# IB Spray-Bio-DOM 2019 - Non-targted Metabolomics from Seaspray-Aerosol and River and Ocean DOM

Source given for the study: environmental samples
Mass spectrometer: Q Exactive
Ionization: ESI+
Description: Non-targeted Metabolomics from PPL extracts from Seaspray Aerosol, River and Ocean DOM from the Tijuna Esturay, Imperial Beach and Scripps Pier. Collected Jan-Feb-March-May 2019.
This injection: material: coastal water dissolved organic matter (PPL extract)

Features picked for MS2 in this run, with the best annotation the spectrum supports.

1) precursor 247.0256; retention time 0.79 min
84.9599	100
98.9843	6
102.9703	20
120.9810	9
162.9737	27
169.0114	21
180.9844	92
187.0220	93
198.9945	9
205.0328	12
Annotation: No confident match or formula.

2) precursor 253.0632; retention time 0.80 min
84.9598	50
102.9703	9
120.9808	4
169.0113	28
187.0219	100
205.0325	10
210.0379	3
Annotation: Not annotated.

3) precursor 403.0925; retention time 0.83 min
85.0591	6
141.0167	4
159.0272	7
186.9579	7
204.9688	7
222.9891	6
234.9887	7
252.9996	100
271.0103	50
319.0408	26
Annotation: Unknown.

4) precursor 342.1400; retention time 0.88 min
84.0810	6
85.0286	100	C4H5O2+
97.0285	29	C5H5O2+
99.0442	9	C5H7O2+
109.0287	8	C6H5O2+
110.0715	6
127.0392	82	C6H7O3+
140.1073	9
145.0497	71	C6H9O4+
163.0604	11	C6H11O5+
Annotation: Ion C12H24NO10+, likely [M+NH4]+ of C12H20O10; structure open. (p = 0.99).
Structure candidates for C12H20O10 [M+NH4]+, most likely first: bis-fructose 2',1:2,1'-dianhydride, OCC1OC2(COC3(CO2)OC(CO)C(O)C3O)C(O)C1O 0.11; OCC1OC(O)C(O)C(O)C1OC1OC2COC(C2O)C1O 0.10; OCC1OC2OCC3(OCC(O)C(O)C3O)OC2C(O)C1O 0.10; OCC1OC2OC3C(OC(CO)C(O)C3O)OC2C(O)C1O 0.10; OCC1OC2OCC3(OC(CO)C(O)C3O)OC2C(O)C1O 0.09; not listed 0.50

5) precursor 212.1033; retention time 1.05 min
89.0598	22	C4H9O2+
126.0918	7	C7H12NO+
133.0862	8
152.0708	10	C8H10NO2+
166.0978	57	C8H12N3O+
184.1092	8	C8H14N3O2+
194.0794	11
194.1172	14
195.1232	15
212.1033	100	precursor
Annotation: Ion C9H14N3O3+, likely [M+H]+ of C9H13N3O3; structure open. (p = 0.76)

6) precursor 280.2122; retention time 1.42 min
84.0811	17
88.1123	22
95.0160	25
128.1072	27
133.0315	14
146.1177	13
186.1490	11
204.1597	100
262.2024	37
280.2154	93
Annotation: No confident match or formula.

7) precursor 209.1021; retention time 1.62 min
84.9599	15
87.0442	86	C4H7O2+
89.0598	43	C4H9O2+
94.0653	29
103.0391	100	C4H7O3+
103.0754	33	C5H11O2+
146.0602	23
163.0968	38	C7H15O4+
191.0820	25
192.0657	19
Annotation: Ion formula C8H17O6+; adduct and structure open. (p = 0.99)

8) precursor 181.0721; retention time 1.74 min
107.0605	18	C6H7N2+
107.0855	2
111.9684	3
121.0761	3
121.1012	4
135.0667	3	C6H7N4+
135.0807	3
137.0824	6	C6H9N4+
138.0662	4	C6H8N3O+
181.0724	100	precursor
Annotation: Ion C7H9N4O2+, likely [M+H]+ of C7H8N4O2; structure open. (p = 0.95)
